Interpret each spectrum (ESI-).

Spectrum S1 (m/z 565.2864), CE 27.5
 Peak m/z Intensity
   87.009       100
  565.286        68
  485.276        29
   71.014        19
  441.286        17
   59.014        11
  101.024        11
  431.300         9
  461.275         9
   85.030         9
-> C26H45O13-; most likely C26H46O13 as [M-H]-. No structure assigned. Confidence 0.99.
Fragment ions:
565.286 = C26H45O13- precursor
485.276 = C25H41O9- (loss of CH4O4)
461.275 = C23H41O9-
441.286 = C24H41O7-
101.024 = C4H5O3-
87.009 = C3H3O3-
85.030 = C4H5O2-
71.014 = C3H3O2-
59.014 = C2H3O2-

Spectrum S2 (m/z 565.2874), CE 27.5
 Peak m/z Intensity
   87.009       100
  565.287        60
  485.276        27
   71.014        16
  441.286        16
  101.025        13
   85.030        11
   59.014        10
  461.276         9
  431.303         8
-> C26H45O13-; most likely C26H46O13 as [M-H]-. No structure assigned. Confidence 0.99.
Fragment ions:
565.287 = C26H45O13- precursor
485.276 = C25H41O9- (loss of CH4O4)
461.276 = C23H41O9-
441.286 = C24H41O7-
431.303 = C23H43O7-
101.025 = C4H5O3-
87.009 = C3H3O3-
85.030 = C4H5O2-
71.014 = C3H3O2-
59.014 = C2H3O2-

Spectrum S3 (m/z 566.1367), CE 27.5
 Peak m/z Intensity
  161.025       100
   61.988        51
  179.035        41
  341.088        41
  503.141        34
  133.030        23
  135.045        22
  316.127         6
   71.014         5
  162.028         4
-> No annotation.

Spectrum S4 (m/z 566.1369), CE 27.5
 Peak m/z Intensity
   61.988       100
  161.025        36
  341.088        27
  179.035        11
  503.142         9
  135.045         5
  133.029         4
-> Unknown.

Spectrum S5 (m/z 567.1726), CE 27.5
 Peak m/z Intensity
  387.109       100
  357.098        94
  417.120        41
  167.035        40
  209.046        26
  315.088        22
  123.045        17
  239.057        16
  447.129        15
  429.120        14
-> C26H31O14-; most likely C26H32O14 as [M-H]-. No structure assigned. Confidence 1.00.
Fragment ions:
429.120 = C22H21O9-
417.120 = C21H21O9-
387.109 = C20H19O8-
357.098 = C19H17O7-
315.088 = C17H15O6-
239.057 = C11H11O6-
209.046 = C10H9O5-
167.035 = C8H7O4-
123.045 = C7H7O2-

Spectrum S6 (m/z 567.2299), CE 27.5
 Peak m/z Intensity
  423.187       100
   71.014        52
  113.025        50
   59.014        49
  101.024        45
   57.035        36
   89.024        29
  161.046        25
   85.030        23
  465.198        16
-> Composition C24H39O15-; not identified further. Confidence 0.99.
Fragment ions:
465.198 = C20H33O12-
423.187 = C18H31O11-
161.046 = C6H9O5-
113.025 = C5H5O3-
101.024 = C4H5O3-
89.024 = C3H5O3-
85.030 = C4H5O2-
71.014 = C3H3O2-
59.014 = C2H3O2-
57.035 = C3H5O-

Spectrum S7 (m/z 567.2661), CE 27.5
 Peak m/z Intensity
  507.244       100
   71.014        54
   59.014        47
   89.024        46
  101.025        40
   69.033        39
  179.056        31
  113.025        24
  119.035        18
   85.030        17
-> Composition C25H43O14-; not identified further. Confidence 1.00.
Fragment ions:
507.244 = C23H39O12- (loss of C2H4O2)
179.056 = C6H11O6-
119.035 = C4H7O4-
113.025 = C5H5O3-
101.025 = C4H5O3-
89.024 = C3H5O3-
85.030 = C4H5O2-
71.014 = C3H3O2-
59.014 = C2H3O2-

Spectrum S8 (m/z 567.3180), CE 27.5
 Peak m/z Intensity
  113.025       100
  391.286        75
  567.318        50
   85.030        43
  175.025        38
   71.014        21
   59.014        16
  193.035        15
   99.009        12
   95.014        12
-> Composition C30H47O10-; not identified further. Confidence 1.00.
Fragment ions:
567.318 = C30H47O10- precursor
391.286 = C24H39O4-
193.035 = C6H9O7-
175.025 = C6H7O6-
113.025 = C5H5O3-
99.009 = C4H3O3-
95.014 = C5H3O2-
85.030 = C4H5O2-
71.014 = C3H3O2-
59.014 = C2H3O2-
